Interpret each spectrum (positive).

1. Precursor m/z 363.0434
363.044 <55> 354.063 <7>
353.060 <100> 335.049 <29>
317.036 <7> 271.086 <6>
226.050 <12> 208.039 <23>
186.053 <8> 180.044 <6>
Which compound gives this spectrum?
Unknown. Elutes at 139 s.

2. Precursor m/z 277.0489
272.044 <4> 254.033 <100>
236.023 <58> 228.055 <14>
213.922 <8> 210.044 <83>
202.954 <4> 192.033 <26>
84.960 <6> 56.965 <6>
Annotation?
No annotation. Elutes at 87 s.

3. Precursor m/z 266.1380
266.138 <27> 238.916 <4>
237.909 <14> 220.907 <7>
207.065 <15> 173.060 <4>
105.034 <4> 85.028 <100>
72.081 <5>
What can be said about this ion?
The ion is C14H20NO4+. Elutes at 122 s.
Assigned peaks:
- 72.081 C4H10N+ (C10H10O4 lost)
- 85.028 C4H5O2+ (C10H15NO2 lost)
- 105.034 C7H5O+ (C7H15NO3 lost)
- 173.060 C11H9O2+ (C3H11NO2 lost)
- 207.065 C11H11O4+ (C3H9N lost)
- 266.138 C14H20NO4+ precursor

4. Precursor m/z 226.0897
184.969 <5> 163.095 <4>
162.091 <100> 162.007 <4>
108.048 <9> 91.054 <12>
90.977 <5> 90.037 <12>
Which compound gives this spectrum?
Ion C11H16NO2S+, likely [M+H]+ of C11H15NO2S; structure open. Class: Benzene and substituted derivatives. Elutes at 126 s.
Candidates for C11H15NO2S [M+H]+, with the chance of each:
- 20% CS(=O)CCNC(=O)Cc1ccccc1 (in silico)
- 80% not listed
Assigned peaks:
- 90.037 C3H8NS+ (C8H8O2 lost)
- 91.054 C7H7+ (C4H9NO2S lost)
- 108.048 C3H10NOS+ (C8H6O lost)
- 162.091 C10H12NO+ (CH4OS lost)

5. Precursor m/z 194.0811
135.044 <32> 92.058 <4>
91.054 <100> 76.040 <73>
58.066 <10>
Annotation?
[M+H]+ of C10H11NO3: Phenylacetylglycine, O=C(O)CNC(=O)Cc1ccccc1. Class: Carboxylic acids and derivatives. Elutes at 124 s.
Candidates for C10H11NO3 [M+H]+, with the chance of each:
- 93% Phenylacetylglycine, O=C(O)CNC(=O)Cc1ccccc1
- 7% not listed
Assigned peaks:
- 58.066 C3H8N+ (C7H4O3 lost)
- 76.040 C2H6NO2+ (C8H6O lost)
- 91.054 C7H7+ benzyl/tropylium
- 135.044 C8H7O2+ (C2H5NO lost)

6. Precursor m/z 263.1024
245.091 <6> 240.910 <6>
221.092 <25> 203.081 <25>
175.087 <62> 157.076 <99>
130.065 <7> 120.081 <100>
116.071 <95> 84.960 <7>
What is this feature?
Ion C13H15N2O4+, likely [M+H]+ of C13H14N2O4; structure open. Elutes at 121 s.
Candidates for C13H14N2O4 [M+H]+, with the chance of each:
- 16% CC(=O)N1C(C(=O)O)CC2(O)c3ccccc3NC12
- 84% not listed
Assigned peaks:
- 116.071 C5H10NO2+ (C8H5NO2 lost)
- 120.081 C8H10N+ (C5H5NO4 lost)
- 130.065 C9H8N+ (C4H7NO4 lost)
- 157.076 C10H9N2+ (C3H6O4 lost)
- 175.087 C10H11N2O+ (C3H4O3 lost)
- 203.081 C11H11N2O2+ (C2H4O2 lost)
- 221.092 C11H13N2O3+ (C2H2O lost)

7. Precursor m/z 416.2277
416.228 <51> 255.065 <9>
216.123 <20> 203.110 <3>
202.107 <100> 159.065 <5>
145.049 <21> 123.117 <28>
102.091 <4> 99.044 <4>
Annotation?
Ion C20H34NO8+, likely [M+H]+ of C20H33NO8; structure open. Elutes at 160 s.
Candidates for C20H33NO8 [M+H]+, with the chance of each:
- 21% COC(=O)CCC(=O)OC1CC(C)(C)N(CCOC(=O)CCC(=O)O)C(C)(C)C1 (in silico)
- 79% not listed
Assigned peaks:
- 123.117 C9H15+
- 145.049 C6H9O4+
- 159.065 C7H11O4+
- 202.107 C9H16NO4+
- 216.123 C10H18NO4+
- 416.228 C20H34NO8+ precursor

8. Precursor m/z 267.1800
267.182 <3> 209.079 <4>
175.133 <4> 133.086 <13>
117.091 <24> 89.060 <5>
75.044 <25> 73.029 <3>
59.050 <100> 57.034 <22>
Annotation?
Ion C12H27O6+, likely [M+H]+ of C12H26O6; structure open. Elutes at 146 s.
Candidates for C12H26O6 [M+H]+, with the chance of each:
- 16% 3-[2-[2-(2-hydroxypropoxy)propoxy]propoxy]propane-1,2-diol, CC(O)COC(C)COC(C)COCC(O)CO
- 12% CC(CO)OCC(C)OCC(C)OCC(O)CO
- 7% OCCCOCCCOCCCOCC(O)CO (in silico)
- 3% CC(O)COC(CO)COC(C)COC(C)CO (in silico)
- 62% not listed
Assigned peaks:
- 57.034 C3H5O+
- 59.050 C3H7O+
- 75.044 C3H7O2+ (C9H20O4 lost)
- 89.060 C4H9O2+ (C8H18O4 lost)
- 117.091 C6H13O2+ (C6H14O4 lost)
- 133.086 C6H13O3+ (C6H14O3 lost)
- 267.182 C12H27O6+ precursor

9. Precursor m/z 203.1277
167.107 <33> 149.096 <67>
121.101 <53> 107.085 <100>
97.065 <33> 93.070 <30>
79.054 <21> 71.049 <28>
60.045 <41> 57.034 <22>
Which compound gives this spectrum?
Ion C10H19O4+, likely [M+H]+ of C10H18O4; structure open. Elutes at 154 s.
Assigned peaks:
- 57.034 C3H5O+ (C7H14O3 lost)
- 71.049 C4H7O+ (C6H12O3 lost)
- 79.054 C6H7+ (C4H12O4 lost)
- 93.070 C7H9+ (C3H10O4 lost)
- 97.065 C6H9O+ (C4H10O3 lost)
- 107.085 C8H11+ (C2H8O4 lost)
- 121.101 C9H13+ (CH6O4 lost)
- 149.096 C10H13O+ (3 H2O lost)
- 167.107 C10H15O2+ (2 H2O lost)

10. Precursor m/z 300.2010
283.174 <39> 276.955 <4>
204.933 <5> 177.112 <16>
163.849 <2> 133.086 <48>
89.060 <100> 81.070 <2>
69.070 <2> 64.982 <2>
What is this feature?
[M+NH4]+ of C12H26O7: Hexaethylene glycol, OCCOCCOCCOCCOCCOCCO. Class: Organooxygen compounds. Elutes at 100 s.
Candidates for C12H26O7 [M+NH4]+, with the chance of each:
- 93% Hexaethylene glycol, OCCOCCOCCOCCOCCOCCO
- 7% not listed
Assigned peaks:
- 89.060 C4H9O2+ (piece *CCOCCO)
- 133.086 C6H13O3+ (piece *CCOCCOCCO)
- 283.174 C12H27O7+ (NH3 lost)

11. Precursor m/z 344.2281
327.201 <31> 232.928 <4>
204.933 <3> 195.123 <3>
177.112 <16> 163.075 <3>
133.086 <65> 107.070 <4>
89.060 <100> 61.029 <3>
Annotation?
[M+NH4]+ of C14H30O8: heptaethylene glycol, OCCOCCOCCOCCOCCOCCOCCO. Class: Organooxygen compounds. Elutes at 134 s.
Candidates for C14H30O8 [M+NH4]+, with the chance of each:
- 95% heptaethylene glycol, OCCOCCOCCOCCOCCOCCOCCO
- 5% not listed
Assigned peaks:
- 89.060 C4H9O2+ (piece *CCOCCO)
- 107.070 C4H11O3+ (piece *OCCOCCO)
- 133.086 C6H13O3+ (piece *CCOCCOCCO)
- 177.112 C8H17O4+ (piece *CCOCCOCCOCCO)
- 327.201 C14H31O8+ (NH3 lost)

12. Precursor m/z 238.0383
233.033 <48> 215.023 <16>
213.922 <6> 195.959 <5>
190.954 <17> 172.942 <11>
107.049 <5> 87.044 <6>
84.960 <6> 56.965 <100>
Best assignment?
No annotation. Elutes at 119 s.

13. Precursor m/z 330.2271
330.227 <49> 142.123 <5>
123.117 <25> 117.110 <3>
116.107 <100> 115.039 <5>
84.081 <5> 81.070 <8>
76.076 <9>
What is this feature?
Ion C17H32NO5+, likely [M+H]+ of C17H31NO5; structure open. Class: Fatty Acyls. Elutes at 156 s.
Candidates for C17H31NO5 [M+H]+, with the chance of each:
- 9% COCCN1C(C)(C)CC(OC(=O)CCCC(=O)O)CC1(C)C (in silico)
- 6% COCCN1C(C)(C)CC(OC(=O)CCC(=O)OC)CC1(C)C (in silico)
- 85% not listed
Assigned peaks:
- 76.076 C3H10NO+
- 81.070 C6H9+
- 84.081 C5H10N+
- 115.039 C5H7O3+
- 116.107 C6H14NO+
- 123.117 C9H15+
- 142.123 C8H16NO+ (C9H16O4 lost)
- 330.227 C17H32NO5+ precursor

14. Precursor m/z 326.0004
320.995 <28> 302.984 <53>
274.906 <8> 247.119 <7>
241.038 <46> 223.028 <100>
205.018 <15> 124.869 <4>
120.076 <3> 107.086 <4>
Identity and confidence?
No annotation. Elutes at 95 s.

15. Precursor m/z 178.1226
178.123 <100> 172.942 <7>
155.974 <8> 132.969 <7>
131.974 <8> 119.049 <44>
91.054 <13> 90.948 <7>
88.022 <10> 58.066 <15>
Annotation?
The ion is C11H16NO+. Elutes at 103 s.
Candidates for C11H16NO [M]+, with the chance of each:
- 26% trimethyl(phenacyl)azanium, C[N+](C)(C)CC(=O)c1ccccc1
- 26% (2-formylphenyl)methyl-trimethylazanium, C[N+](C)(C)Cc1ccccc1C=O
- 10% (3-formylphenyl)methyl-trimethylazanium, C[N+](C)(C)Cc1cccc(C=O)c1
- 6% (4-formylphenyl)methyl-trimethylazanium, C[N+](C)(C)Cc1ccc(C=O)cc1
- 32% not listed
Assigned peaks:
- 58.066 C3H8N+ (C8H8O lost)
- 91.054 C7H7+ (C4H9NO lost)
- 119.049 C8H7O+ (C3H9N lost)
- 178.123 C11H16NO+ precursor

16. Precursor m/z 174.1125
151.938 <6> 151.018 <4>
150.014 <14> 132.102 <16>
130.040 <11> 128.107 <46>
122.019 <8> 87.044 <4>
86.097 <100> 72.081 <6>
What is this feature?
Ion C8H16NO3+, likely [M+H]+ of C8H15NO3; structure open. Class: Carboxylic acids and derivatives. Elutes at 134 s.
Candidates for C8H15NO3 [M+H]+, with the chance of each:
- 19% N-acetyl-l-leucine, CC(=O)NC(CC(C)C)C(=O)O
- 12% N-Acetyl-allo-isoleucine, CCC(C)C(NC(C)=O)C(=O)O
- 10% N-acetyl-d-norleucine, CCCCC(NC(C)=O)C(=O)O
- 59% not listed
Assigned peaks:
- 72.081 C4H10N+ (C4H6O3 lost)
- 86.097 C5H12N+ (C3H4O3 lost)
- 128.107 C7H14NO+ (CH2O2 lost)
- 132.102 C6H14NO2+ (C2H2O lost)

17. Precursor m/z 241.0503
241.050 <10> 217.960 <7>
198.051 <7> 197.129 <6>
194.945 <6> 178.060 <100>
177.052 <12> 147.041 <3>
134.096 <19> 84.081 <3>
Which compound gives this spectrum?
Unknown. Elutes at 89 s.

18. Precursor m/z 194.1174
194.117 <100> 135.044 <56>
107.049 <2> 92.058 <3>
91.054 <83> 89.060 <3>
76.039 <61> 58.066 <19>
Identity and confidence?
The ion is C11H16NO2+. Elutes at 127 s.
Assigned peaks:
- 58.066 C3H8N+ (C8H8O2 lost)
- 76.039 C2H6NO2+ (C9H10 lost)
- 91.054 C7H7+ (C4H9NO2 lost)
- 135.044 C8H7O2+ (C3H9N lost)
- 194.117 C11H16NO2+ precursor

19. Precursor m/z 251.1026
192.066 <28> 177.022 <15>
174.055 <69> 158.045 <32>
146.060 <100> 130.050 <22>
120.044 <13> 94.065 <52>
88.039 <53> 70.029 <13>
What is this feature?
Level 2: C12H14N2O4 | [M+H]+ | c1cccc(C(=O)CC(NC(C)=O)C(=O)O)c1N. Elutes at 147 s.
Assigned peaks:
- 70.029 C3H4NO+ (C9H11NO3 lost)
- 88.039 C3H6NO2+ (C9H9NO2 lost)
- 94.065 C6H8N+ (piece *c1ccccc1N)
- 120.044 C7H6NO+ (piece *C(=O)c1ccccc1N)
- 130.050 C5H8NO3+ (piece *CC(NC(C)=O)C(=O)O)
- 146.060 C9H8NO+ (C3H7NO3 lost)
- 158.045 C6H8NO4+ (piece *C(=O)CC(NC(C)=O)C(=O)O)
- 174.055 C10H8NO2+ (C2H7NO2 lost)
- 192.066 C10H10NO3+ (piece *C(CC(=O)c1ccccc1N)C(=O)O)

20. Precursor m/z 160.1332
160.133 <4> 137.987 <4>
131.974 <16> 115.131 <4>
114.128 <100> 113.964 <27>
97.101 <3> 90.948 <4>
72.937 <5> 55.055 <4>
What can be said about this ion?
The ion is C8H18NO2+. Class: Carboxylic acids and derivatives. Elutes at 123 s.
Assigned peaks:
- 114.128 C7H16N+ (CH2O2 lost)
- 160.133 C8H18NO2+ precursor

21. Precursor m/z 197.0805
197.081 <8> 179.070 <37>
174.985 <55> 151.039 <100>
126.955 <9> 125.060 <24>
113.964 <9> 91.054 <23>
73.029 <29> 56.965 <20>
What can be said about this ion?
Ion C10H13O4+, likely [M+H]+ of C10H12O4; structure open. Class: Organooxygen compounds. Elutes at 123 s.
Candidates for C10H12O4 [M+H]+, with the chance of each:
- 36% beta-Hydroxypropiovanillone, COc1cc(C(=O)CCO)ccc1O
- 5% 3-hydroxy-1-(3-hydroxy-4-methoxyphenyl)propan-1-one, COc1ccc(C(=O)CCO)cc1O
- 59% not listed
Assigned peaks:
- 73.029 C3H5O2+ (C7H8O2 lost)
- 91.054 C7H7+ (C3H6O4 lost)
- 125.060 C7H9O2+ (C3H4O2 lost)
- 151.039 C8H7O3+ (C2H6O lost)
- 179.070 C10H11O3+ (H2O lost)
- 197.081 C10H13O4+ precursor

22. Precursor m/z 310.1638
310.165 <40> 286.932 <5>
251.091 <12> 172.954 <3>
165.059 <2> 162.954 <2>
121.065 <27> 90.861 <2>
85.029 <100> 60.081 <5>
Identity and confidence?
The ion is C16H24NO5+. Class: Fatty Acyls. Elutes at 125 s.
Assigned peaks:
- 60.081 C3H10N+
- 85.029 C4H5O2+
- 121.065 C8H9O+ (C8H15NO4 lost)
- 251.091 C13H15O5+ (C3H9N lost)
- 310.165 C16H24NO5+ precursor

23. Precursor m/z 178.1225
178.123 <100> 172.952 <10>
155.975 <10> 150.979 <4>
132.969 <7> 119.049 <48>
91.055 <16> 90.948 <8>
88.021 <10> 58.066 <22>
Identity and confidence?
The ion is C11H16NO+. Elutes at 73 s.
Candidates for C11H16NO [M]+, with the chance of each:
- 30% (2-formylphenyl)methyl-trimethylazanium, C[N+](C)(C)Cc1ccccc1C=O
- 27% (3-formylphenyl)methyl-trimethylazanium, C[N+](C)(C)Cc1cccc(C=O)c1
- 10% trimethyl(phenacyl)azanium, C[N+](C)(C)CC(=O)c1ccccc1
- 8% (4-formylphenyl)methyl-trimethylazanium, C[N+](C)(C)Cc1ccc(C=O)cc1
- 25% not listed
Assigned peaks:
- 58.066 C3H8N+ (C8H8O lost)
- 91.055 C7H7+ (C4H9NO lost)
- 119.049 C8H7O+ (C3H9N lost)
- 178.123 C11H16NO+ precursor

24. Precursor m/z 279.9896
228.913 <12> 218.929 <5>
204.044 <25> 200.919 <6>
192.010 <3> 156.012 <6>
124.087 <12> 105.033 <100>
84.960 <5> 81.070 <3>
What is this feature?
Unassigned. Elutes at 89 s.

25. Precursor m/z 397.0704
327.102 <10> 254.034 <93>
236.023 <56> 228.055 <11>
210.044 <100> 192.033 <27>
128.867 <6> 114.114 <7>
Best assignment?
No confident match or formula. Elutes at 92 s.

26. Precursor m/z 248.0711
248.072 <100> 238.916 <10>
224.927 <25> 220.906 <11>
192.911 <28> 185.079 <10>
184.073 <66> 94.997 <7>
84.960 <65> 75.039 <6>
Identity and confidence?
Unassigned. Elutes at 127 s.

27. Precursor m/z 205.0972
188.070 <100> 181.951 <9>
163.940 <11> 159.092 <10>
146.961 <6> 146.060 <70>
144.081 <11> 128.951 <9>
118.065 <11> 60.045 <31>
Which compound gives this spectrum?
Formula C11H12N2O2, ion [M+H]+. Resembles Tryptophan (NC(Cc1c[nH]c2ccccc12)C(=O)O) but not peak for peak; possibly an isomer. The spectrum does not separate it from O=C(O)CNCc1c[nH]c2ccccc12. Elutes at 78 s.
Assigned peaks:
- 118.065 C8H8N+ (C3H5NO2 lost)
- 144.081 C10H10N+ (CH3NO2 lost)
- 146.060 C9H8NO+ (C2H5NO lost)
- 159.092 C10H11N2+ (CH2O2 lost)
- 188.070 C11H10NO2+ (NH3 lost)

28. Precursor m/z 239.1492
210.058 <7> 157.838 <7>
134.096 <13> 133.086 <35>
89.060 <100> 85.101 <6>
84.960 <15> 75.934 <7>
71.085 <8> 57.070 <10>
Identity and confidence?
Ion C10H23O6+, likely [M+H]+ of C10H22O6; structure open. Class: Organooxygen compounds. Elutes at 146 s.
Candidates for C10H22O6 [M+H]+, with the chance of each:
- 30% pentaethylene glycol, OCCOCCOCCOCCOCCO
- 70% not listed
Assigned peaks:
- 57.070 C4H9+ (C6H14O6 lost)
- 71.085 C5H11+ (C5H12O6 lost)
- 85.101 C6H13+ (C4H10O6 lost)
- 89.060 C4H9O2+ (C6H14O4 lost)
- 133.086 C6H13O3+ (C4H10O3 lost)

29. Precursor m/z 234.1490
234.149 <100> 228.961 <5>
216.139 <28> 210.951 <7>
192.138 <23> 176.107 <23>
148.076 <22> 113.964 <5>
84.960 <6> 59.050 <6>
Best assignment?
The ion is C14H20NO2+. Elutes at 133 s.
Assigned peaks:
- 59.050 C3H7O+ (C11H13NO lost)
- 148.076 C9H10NO+ (C5H10O lost)
- 176.107 C11H14NO+ (C3H6O lost)
- 192.138 C12H18NO+ (C2H2O lost)
- 216.139 C14H18NO+ (H2O lost)
- 234.149 C14H20NO2+ precursor

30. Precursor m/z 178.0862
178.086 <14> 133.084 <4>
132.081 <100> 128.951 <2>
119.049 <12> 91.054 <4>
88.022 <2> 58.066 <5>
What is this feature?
Ion C10H12NO2+, likely [M+H]+ of C10H11NO2; structure open. Elutes at 160 s.
Candidates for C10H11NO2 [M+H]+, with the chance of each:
- 12% 1,2,3,4-Tetrahydroisoquinoline-3-carboxylic acid, O=C(O)C1Cc2ccccc2CN1
- 3% O=C(O)C1NCCc2ccccc21
- 85% not listed
Assigned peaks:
- 58.066 C3H8N+ (C7H4O2 lost)
- 119.049 C8H7O+ (C2H5NO lost)
- 132.081 C9H10N+ (CH2O2 lost)
- 178.086 C10H12NO2+ precursor
